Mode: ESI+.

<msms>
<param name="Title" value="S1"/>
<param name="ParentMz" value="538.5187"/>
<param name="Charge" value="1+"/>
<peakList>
  <ion mz="236.2338" h="12" ion="C16H30N+"/>
  <ion mz="252.2670" h="12" ion="C17H34N+"/>
  <ion mz="264.2671" h="100" ion="C18H34N+"/>
  <ion mz="265.2658" h="15"/>
  <ion mz="281.2937" h="5"/>
  <ion mz="282.2782" h="40" ion="C18H36NO+"/>
  <ion mz="283.2795" h="6"/>
  <ion mz="299.3036" h="4"/>
  <ion mz="520.5049" h="4" ion="C34H66NO2+ loss of H2O"/>
</peakList>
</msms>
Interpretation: Level 3: Cer 18:1;O2/16:0 | C34H67NO3 | [M+H]+. Observed at 10.4 min.

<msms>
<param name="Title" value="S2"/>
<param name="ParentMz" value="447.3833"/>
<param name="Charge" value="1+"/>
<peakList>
  <ion mz="98.0967" h="5"/>
  <ion mz="109.0990" h="5" ion="C8H13+"/>
  <ion mz="135.0796" h="19" ion="C9H11O+"/>
  <ion mz="136.0801" h="5"/>
  <ion mz="139.0729" h="8" ion="C8H11O2+"/>
  <ion mz="149.0965" h="21" ion="C10H13O+"/>
  <ion mz="149.1310" h="5" ion="C11H17+"/>
  <ion mz="163.0762" h="6"/>
  <ion mz="163.1124" h="5" ion="C11H15O+"/>
  <ion mz="165.0900" h="100" ion="C10H13O2+"/>
  <ion mz="166.0936" h="11"/>
  <ion mz="177.0899" h="8" ion="C11H13O2+"/>
  <ion mz="191.1063" h="9" ion="C12H15O2+"/>
  <ion mz="191.1414" h="7" ion="C13H19O+"/>
  <ion mz="201.1228" h="6"/>
  <ion mz="205.1216" h="5" ion="C13H17O2+"/>
  <ion mz="206.1231" h="9"/>
  <ion mz="215.1393" h="5" ion="C15H19O+"/>
  <ion mz="429.3701" h="14" ion="C29H49O2+ loss of H2O"/>
  <ion mz="430.3875" h="8"/>
  <ion mz="445.3309" h="5"/>
  <ion mz="447.3791" h="5" ion="C29H51O3+ precursor"/>
</peakList>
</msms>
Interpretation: Composition C29H51O3+; not identified further. Class: Prenol lipids. Estimated probability 1.00. Observed at 9.9 min.

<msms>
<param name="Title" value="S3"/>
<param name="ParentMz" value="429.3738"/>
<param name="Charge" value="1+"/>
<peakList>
  <ion mz="135.0802" h="5" ion="C9H11O+"/>
  <ion mz="137.0948" h="7" ion="C9H13O+"/>
  <ion mz="139.0758" h="5" ion="C8H11O2+"/>
  <ion mz="149.0954" h="14" ion="C10H13O+"/>
  <ion mz="163.1111" h="19" ion="C11H15O+"/>
  <ion mz="165.0903" h="100" ion="C10H13O2+"/>
  <ion mz="166.0940" h="10"/>
  <ion mz="175.1099" h="8" ion="C12H15O+"/>
  <ion mz="177.0899" h="20" ion="C11H13O2+"/>
  <ion mz="177.1274" h="6" ion="C12H17O+"/>
  <ion mz="187.1106" h="7" ion="C13H15O+"/>
  <ion mz="191.1064" h="20" ion="C12H15O2+"/>
  <ion mz="201.1295" h="5"/>
  <ion mz="203.1104" h="5"/>
  <ion mz="205.1224" h="19" ion="C13H17O2+"/>
  <ion mz="219.1386" h="9" ion="C14H19O2+"/>
  <ion mz="233.1534" h="4" ion="C15H21O2+"/>
  <ion mz="429.3748" h="5"/>
</peakList>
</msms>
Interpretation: Composition C29H49O2+; not identified further. Estimated probability 0.99. Observed at 9.9 min.
Structure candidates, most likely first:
Cc1c(C)c2c(c(C)c1O)C=CC(C)(CCCC(C)CCCC(C)CCCC(C)C)O2 as [M+H]+ (0.12)
Tocopherylquinone, CC1=C(C)C(=O)C(CCC(C)(O)CCCC(C)CCCC(C)CCCC(C)C)=C(C)C1=O as [M+H-H2O]+ (0.09)
Cc1c(C)c2c(c(C)c1O)CCC(C)(CCCC(C)CCCC(C)CCCC(C)(C)O)O2 as [M+H-H2O]+ (0.04)
13-hydroxy-alpha-tocopherol, Cc1c(C)c2c(c(C)c1O)CCC(C)(CCCC(C)CCCC(C)CCCC(C)CO)O2 as [M+H-H2O]+ (0.03)
something else (0.72)

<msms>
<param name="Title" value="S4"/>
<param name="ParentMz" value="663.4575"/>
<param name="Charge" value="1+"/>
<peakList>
  <ion mz="383.1411" h="8" ion="C22H24O4P+"/>
  <ion mz="439.2045" h="37" ion="C26H32O4P+"/>
  <ion mz="440.2066" h="8"/>
  <ion mz="495.2657" h="100" ion="C30H40O4P+"/>
  <ion mz="496.2700" h="32"/>
  <ion mz="497.2768" h="6" ion="C30H42O4P+"/>
  <ion mz="551.3268" h="46" ion="C34H48O4P+"/>
  <ion mz="552.3323" h="17"/>
  <ion mz="553.3352" h="5"/>
  <ion mz="607.3904" h="22" ion="C38H56O4P+ loss of C4H8"/>
  <ion mz="608.3970" h="10"/>
  <ion mz="663.4537" h="5" ion="C42H64O4P+ precursor"/>
</peakList>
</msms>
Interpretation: Neutral formula C42H63O4P ([M+H]+); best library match Tris(2,4-di-tert-butylphenyl)phosphate, SMILES CC(C)(C)c1ccc(OP(=O)(Oc2ccc(C(C)(C)C)cc2C(C)(C)C)Oc2ccc(C(C)(C)C)cc2C(C)(C)C)c(C(C)(C)C)c1. Isomers are not excluded. Observed at 10.7 min.

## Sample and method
Organism: Homo sapiens
Mass spectrometer: maXis
Study design: Plasma from patients with Staphylococcus aureus infection was profiled by untargeted LC-MS/MS to find infection biomarkers.
Sample metadata: material: plasma
Dataset: S aureus infection biomarkers
